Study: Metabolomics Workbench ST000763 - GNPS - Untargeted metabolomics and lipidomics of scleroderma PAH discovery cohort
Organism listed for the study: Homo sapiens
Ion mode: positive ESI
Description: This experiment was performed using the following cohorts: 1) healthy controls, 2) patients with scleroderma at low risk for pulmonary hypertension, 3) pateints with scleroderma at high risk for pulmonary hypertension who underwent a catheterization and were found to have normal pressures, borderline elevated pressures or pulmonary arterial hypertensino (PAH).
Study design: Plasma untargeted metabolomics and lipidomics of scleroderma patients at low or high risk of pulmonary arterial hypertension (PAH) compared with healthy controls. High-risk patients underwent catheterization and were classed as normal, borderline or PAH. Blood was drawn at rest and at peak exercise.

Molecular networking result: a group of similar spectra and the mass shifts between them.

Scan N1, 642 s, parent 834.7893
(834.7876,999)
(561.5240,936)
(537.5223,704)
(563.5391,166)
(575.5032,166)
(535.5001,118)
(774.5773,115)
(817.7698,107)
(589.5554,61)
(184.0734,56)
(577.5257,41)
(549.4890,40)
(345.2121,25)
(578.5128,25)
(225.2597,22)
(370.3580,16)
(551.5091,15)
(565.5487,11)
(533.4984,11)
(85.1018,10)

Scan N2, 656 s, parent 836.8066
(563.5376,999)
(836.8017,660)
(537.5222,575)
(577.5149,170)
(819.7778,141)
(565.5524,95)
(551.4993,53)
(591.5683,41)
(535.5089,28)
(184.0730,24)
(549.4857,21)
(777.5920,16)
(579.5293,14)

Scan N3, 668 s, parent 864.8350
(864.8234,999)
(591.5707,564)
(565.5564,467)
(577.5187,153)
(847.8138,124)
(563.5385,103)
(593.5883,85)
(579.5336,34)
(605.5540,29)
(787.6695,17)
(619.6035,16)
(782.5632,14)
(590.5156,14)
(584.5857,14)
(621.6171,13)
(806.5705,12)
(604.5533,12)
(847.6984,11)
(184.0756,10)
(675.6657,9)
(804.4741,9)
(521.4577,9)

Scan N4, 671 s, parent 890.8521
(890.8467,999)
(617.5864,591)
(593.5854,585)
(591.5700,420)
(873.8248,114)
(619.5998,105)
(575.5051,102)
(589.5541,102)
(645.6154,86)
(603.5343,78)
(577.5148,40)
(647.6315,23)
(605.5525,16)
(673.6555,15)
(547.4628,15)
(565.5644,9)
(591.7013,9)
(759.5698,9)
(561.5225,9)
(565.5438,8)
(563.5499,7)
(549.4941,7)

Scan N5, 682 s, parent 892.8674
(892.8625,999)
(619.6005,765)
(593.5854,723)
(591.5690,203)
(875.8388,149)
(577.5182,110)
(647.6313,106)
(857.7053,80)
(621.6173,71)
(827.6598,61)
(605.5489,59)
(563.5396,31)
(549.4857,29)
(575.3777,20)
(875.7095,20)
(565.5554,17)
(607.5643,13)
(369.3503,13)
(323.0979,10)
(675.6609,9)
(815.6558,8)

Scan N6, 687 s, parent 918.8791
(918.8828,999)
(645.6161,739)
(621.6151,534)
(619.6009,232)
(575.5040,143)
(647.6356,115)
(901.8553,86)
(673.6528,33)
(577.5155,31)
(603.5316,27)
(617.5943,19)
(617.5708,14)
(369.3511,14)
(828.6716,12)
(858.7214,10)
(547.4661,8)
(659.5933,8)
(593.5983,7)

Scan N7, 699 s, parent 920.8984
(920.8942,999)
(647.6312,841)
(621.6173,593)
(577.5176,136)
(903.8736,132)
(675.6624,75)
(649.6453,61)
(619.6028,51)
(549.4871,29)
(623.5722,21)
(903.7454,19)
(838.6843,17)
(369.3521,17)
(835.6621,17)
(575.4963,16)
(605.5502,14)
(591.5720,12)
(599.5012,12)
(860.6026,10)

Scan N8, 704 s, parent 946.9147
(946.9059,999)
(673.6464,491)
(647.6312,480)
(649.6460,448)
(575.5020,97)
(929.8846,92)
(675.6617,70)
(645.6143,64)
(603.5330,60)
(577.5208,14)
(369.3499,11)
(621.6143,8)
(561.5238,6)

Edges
N7 = N2 +C6H12 (84.0918)
N7 = N6 +H2 (2.0193)
N7 = N5 +C2H4 (28.0311)
N7 = N3 +C4H8 (56.0635)
N2 = N1 +H2 (2.0173)
N8 = N6 +C2H4 (28.0356)
N6 = N4 +C2H4 (28.0270)

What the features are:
N7: Ion formula probably C59H118NO5+.
N2: Ion formula probably C53H106NO5+.
N6: Ion formula probably C59H116NO5+.
N5: Ion formula probably C57H114NO5+.
N3: Fragment formulas: 591.5707 C39H75O3+, 565.5564 C37H73O3+. Ion formula probably C55H110NO5+.
N1: Ion C53H104NO5+, likely [M+NH4]+ of C53H100O5; structure open.
N8: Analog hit: TG 58:2 | [M+NH4]+ | delta -13.9793 | +H2 -O. Ion C61H120NO5+, neutral C61H116O5. The link is tentative.
N4: Main product ions: 617.5864 C41H77O3+, 591.5700 C39H75O3+. [M+NH4]+ of C57H108O5. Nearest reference: TG O-54:2; the fit is partial.
